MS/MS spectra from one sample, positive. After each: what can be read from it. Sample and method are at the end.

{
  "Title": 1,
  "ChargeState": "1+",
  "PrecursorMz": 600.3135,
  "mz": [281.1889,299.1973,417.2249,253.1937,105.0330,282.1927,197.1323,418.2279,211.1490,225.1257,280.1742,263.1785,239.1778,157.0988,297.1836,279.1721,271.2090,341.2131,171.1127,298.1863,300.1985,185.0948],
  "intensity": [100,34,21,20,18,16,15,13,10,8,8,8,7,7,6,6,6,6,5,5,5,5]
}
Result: C33H46NO9+; most likely C33H42O9 as [M+NH4]+. No structure assigned. Confidence 0.96. RT = 418 s.
Fragment ions: m/z 105.0330 C7H5O+; m/z 185.0948 C13H13O+; m/z 197.1323 C15H17+; m/z 225.1257 C16H17O+; m/z 239.1778 C18H23+; m/z 253.1937 C19H25+; m/z 263.1785 C20H23+; m/z 279.1721 C20H23O+; m/z 280.1742 C12H26NO6+; m/z 281.1889 C20H25O+; m/z 297.1836 C20H25O2+; m/z 298.1863 C12H28NO7+; m/z 417.2249 C24H33O6+; m/z 418.2279 C31H30O+•

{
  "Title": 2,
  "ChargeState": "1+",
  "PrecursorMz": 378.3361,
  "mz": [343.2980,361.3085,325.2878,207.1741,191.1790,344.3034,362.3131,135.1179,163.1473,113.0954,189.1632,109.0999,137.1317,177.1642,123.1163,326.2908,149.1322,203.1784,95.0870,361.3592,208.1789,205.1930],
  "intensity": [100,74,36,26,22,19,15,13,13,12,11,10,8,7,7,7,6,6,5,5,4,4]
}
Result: C24H44NO2+; most likely C24H40O2 as [M+NH4]+. No structure assigned. Likely class: Steroids and steroid derivatives. Confidence 0.97. RT = 427 s.
Chance of each structure for C24H40O2 [M+NH4]+: Aglaiabbreviatin C, CC(=O)C1CCC2(C)C1CCC1C3(C)CCC(O)C(C)(C)C3CCC12C (14%); other (86%)
Fragment ions: m/z 109.0999 C8H13+; m/z 113.0954 C7H13O+; m/z 123.1163 C9H15+; m/z 137.1317 C10H17+; m/z 149.1322 C11H17+; m/z 163.1473 C12H19+; m/z 177.1642 C13H21+; m/z 189.1632 C14H21+; m/z 191.1790 C14H23+; m/z 203.1784 C15H23+; m/z 207.1741 C14H23O+; m/z 325.2878 C24H37+; m/z 343.2980 C24H39O+; m/z 361.3085 C24H41O2+

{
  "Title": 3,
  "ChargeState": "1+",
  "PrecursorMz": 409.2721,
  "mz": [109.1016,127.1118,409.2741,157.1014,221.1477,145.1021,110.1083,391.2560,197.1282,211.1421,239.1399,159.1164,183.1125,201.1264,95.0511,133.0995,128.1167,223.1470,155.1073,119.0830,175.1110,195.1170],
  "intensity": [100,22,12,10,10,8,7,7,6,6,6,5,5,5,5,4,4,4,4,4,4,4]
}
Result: Composition C27H37O3+; not identified further. Confidence 0.99. RT = 478 s.
Chance of each structure for C27H36O3 [M+H]+: CC(C=CC=O)=CC=CC=C(C)C=CC=C(C)C=CC(=O)C1(C)CC(O)CC1(C)C (11%); CC(=O)CCCC(C)(C)C(=O)C=CC(C)=CC=CC(C)=CC=CC=C(C)C=CC=O (8%); other (81%)
Fragment ions: m/z 109.1016 C8H13+; m/z 127.1118 C8H15O+; m/z 157.1014 C12H13+; m/z 159.1164 C12H15+; m/z 201.1264 C14H17O+; m/z 223.1470 C17H19+; m/z 409.2741 C27H37O3+ (precursor)

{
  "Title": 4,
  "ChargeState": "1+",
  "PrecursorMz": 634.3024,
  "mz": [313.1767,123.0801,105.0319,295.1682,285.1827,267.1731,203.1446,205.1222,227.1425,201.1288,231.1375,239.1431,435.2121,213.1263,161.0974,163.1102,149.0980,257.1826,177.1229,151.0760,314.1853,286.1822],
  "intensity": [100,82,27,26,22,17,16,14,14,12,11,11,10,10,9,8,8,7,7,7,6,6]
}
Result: C36H44NO9+; most likely C36H40O9 as [M+NH4]+. No structure assigned. Confidence 0.95. RT = 440 s.
Fragment ions: m/z 123.0801 C8H11O+; m/z 163.1102 C11H15O+; m/z 205.1222 C13H17O2+; m/z 213.1263 C15H17O+; m/z 227.1425 C16H19O+; m/z 231.1375 C15H19O2+; m/z 239.1431 C17H19O+; m/z 267.1731 C19H23O+; m/z 285.1827 C19H25O2+; m/z 295.1682 C20H23O2+; m/z 313.1767 C20H25O3+

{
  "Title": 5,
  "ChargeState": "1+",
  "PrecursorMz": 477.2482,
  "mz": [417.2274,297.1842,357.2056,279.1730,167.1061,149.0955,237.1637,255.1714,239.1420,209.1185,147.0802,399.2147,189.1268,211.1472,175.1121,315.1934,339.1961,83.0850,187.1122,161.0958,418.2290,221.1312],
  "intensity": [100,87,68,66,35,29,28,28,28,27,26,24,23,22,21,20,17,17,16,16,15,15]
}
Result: C26H37O8+; most likely C26H36O8 as [M+H]+. No structure assigned. Likely class: Prenol lipids. Confidence 0.98. RT = 406 s.
Fragment ions: m/z 83.0850 C6H11+; m/z 147.0802 C10H11O+; m/z 149.0955 C10H13O+; m/z 161.0958 C11H13O+; m/z 167.1061 C10H15O2+; m/z 175.1121 C12H15O+; m/z 187.1122 C13H15O+; m/z 189.1268 C13H17O+; m/z 211.1472 C16H19+; m/z 221.1312 C17H17+; m/z 237.1637 C18H21+; m/z 239.1420 C17H19O+; m/z 279.1730 C20H23O+; m/z 297.1842 C20H25O2+; m/z 315.1934 C20H27O3+; m/z 339.1961 C22H27O3+; m/z 357.2056 C22H29O4+; m/z 399.2147 C24H31O5+; m/z 417.2274 C24H33O6+

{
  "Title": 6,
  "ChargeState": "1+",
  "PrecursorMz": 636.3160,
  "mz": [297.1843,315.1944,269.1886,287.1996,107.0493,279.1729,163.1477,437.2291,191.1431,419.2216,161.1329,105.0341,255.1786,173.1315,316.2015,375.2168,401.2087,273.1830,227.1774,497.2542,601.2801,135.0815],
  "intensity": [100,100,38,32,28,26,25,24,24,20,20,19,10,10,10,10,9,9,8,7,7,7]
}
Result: C36H46NO9+; most likely C36H42O9 as [M+NH4]+. No structure assigned. Confidence 1.00. RT = 465 s.
Fragment ions: m/z 105.0341 C7H5O+; m/z 107.0493 C7H7O+; m/z 161.1329 C12H17+; m/z 163.1477 C12H19+; m/z 173.1315 C13H17+; m/z 191.1431 C13H19O+; m/z 227.1774 C17H23+; m/z 269.1886 C19H25O+; m/z 273.1830 C18H25O2+; m/z 279.1729 C20H23O+; m/z 287.1996 C19H27O2+; m/z 297.1843 C20H25O2+; m/z 315.1944 C20H27O3+; m/z 316.2015 C20H28O3+•; m/z 375.2168 C22H31O5+; m/z 401.2087 C27H29O3+; m/z 419.2216 C27H31O4+; m/z 437.2291 C27H33O5+; m/z 601.2801 C36H41O8+

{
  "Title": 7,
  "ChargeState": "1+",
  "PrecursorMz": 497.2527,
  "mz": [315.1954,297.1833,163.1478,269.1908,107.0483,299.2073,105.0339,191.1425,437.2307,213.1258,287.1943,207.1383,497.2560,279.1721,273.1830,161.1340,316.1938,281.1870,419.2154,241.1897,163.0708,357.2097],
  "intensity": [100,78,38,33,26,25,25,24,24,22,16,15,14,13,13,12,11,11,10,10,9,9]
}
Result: Composition C29H37O7+; not identified further. Confidence 1.00. RT = 466 s.
Fragment ions: m/z 105.0339 C7H5O+; m/z 107.0483 C7H7O+; m/z 163.1478 C12H19+; m/z 191.1425 C13H19O+; m/z 207.1383 C13H19O2+; m/z 213.1258 C15H17O+; m/z 273.1830 C18H25O2+; m/z 279.1721 C20H23O+; m/z 297.1833 C20H25O2+; m/z 315.1954 C20H27O3+; m/z 437.2307 C27H33O5+; m/z 497.2560 C29H37O7+ (precursor)

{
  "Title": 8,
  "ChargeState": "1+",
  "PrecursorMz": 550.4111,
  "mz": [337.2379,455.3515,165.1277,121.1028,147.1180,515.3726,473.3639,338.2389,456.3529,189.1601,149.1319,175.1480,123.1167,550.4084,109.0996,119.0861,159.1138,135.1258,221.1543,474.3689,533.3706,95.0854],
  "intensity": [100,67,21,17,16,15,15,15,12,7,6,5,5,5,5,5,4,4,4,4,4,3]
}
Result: C32H56NO6+; most likely C32H52O6 as [M+NH4]+. No structure assigned. Confidence 0.91. RT = 468 s.
Fragment ions: m/z 119.0861 C9H11+; m/z 123.1167 C9H15+; m/z 149.1319 C11H17+; m/z 165.1277 C11H17O+; m/z 175.1480 C13H19+; m/z 221.1543 C14H21O2+; m/z 337.2379 C20H33O4+; m/z 455.3515 C30H47O3+; m/z 473.3639 C30H49O4+; m/z 515.3726 C32H51O5+; m/z 550.4084 C32H56NO6+ (precursor)

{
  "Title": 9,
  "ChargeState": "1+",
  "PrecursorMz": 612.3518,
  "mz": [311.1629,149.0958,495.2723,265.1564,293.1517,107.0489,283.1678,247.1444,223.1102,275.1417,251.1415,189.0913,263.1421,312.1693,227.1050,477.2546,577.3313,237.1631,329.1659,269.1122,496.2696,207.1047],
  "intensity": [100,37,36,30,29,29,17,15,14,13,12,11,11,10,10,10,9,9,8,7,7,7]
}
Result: C35H50NO8+; most likely C35H46O8 as [M+NH4]+. No structure assigned. Confidence 0.91. RT = 457 s.
Fragment ions: m/z 107.0489 C7H7O+; m/z 149.0958 C10H13O+; m/z 189.0913 C12H13O2+; m/z 223.1102 C16H15O+; m/z 227.1050 C15H15O2+; m/z 237.1631 C18H21+; m/z 251.1415 C18H19O+; m/z 263.1421 C19H19O+; m/z 265.1564 C19H21O+; m/z 275.1417 C20H19O+; m/z 283.1678 C19H23O2+; m/z 293.1517 C20H21O2+; m/z 311.1629 C20H23O3+; m/z 495.2723 C30H39O6+; m/z 496.2696 C29H38NO6+

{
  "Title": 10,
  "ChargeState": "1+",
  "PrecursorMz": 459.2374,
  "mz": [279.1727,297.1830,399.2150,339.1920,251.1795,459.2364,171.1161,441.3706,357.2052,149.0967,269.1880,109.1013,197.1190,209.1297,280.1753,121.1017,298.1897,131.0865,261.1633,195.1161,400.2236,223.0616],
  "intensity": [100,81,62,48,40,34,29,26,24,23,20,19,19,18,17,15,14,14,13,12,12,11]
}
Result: Composition C26H35O7+; not identified further. Confidence 0.99. RT = 390 s.
Fragment ions: m/z 109.1013 C8H13+; m/z 171.1161 C13H15+; m/z 195.1161 C15H15+; m/z 251.1795 C19H23+; m/z 261.1633 C20H21+; m/z 269.1880 C19H25O+; m/z 279.1727 C20H23O+; m/z 297.1830 C20H25O2+; m/z 357.2052 C22H29O4+; m/z 399.2150 C24H31O5+; m/z 400.2236 C24H32O5+•; m/z 459.2364 C26H35O7+ (precursor)

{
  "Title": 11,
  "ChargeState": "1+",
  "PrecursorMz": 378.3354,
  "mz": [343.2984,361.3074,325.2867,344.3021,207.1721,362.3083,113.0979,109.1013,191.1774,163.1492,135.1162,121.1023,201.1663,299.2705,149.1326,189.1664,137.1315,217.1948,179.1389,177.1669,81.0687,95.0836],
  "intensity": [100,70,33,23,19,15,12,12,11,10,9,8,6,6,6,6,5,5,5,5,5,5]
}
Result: C24H44NO2+; most likely C24H40O2 as [M+NH4]+. No structure assigned. Likely class: Steroids and steroid derivatives. Confidence 0.97. RT = 482 s.
Chance of each structure for C24H40O2 [M+NH4]+: Aglaiabbreviatin C, CC(=O)C1CCC2(C)C1CCC1C3(C)CCC(O)C(C)(C)C3CCC12C (14%); other (86%)
Fragment ions: m/z 81.0687 C6H9+; m/z 109.1013 C8H13+; m/z 135.1162 C10H15+; m/z 137.1315 C10H17+; m/z 149.1326 C11H17+; m/z 217.1948 C16H25+; m/z 299.2705 C22H35+; m/z 325.2867 C24H37+; m/z 343.2984 C24H39O+; m/z 361.3074 C24H41O2+

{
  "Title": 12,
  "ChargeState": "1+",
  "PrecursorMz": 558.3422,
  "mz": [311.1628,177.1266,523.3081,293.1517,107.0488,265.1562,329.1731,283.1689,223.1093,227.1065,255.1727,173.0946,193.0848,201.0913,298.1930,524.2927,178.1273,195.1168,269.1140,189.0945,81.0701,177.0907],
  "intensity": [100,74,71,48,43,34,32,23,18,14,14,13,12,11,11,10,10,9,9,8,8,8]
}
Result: C32H48NO7+; most likely C32H44O7 as [M+NH4]+. No structure assigned. Likely class: Prenol lipids. Confidence 0.92. RT = 453 s.
Fragment ions: m/z 81.0701 C6H9+; m/z 107.0488 C7H7O+; m/z 173.0946 C12H13O+; m/z 177.0907 C11H13O2+; m/z 177.1266 C12H17O+; m/z 193.0848 C11H13O3+; m/z 195.1168 C15H15+; m/z 201.0913 C13H13O2+; m/z 227.1065 C15H15O2+; m/z 255.1727 C18H23O+; m/z 265.1562 C19H21O+; m/z 283.1689 C19H23O2+; m/z 293.1517 C20H21O2+; m/z 298.1930 C20H26O2+•; m/z 311.1628 C20H23O3+; m/z 329.1731 C20H25O4+

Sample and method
Source given for the study: eudicotyledons
MS platform: Maxis II q-TOF
Preparation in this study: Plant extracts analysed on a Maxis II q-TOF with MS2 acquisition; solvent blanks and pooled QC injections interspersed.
Dataset: Various plant parts
Repository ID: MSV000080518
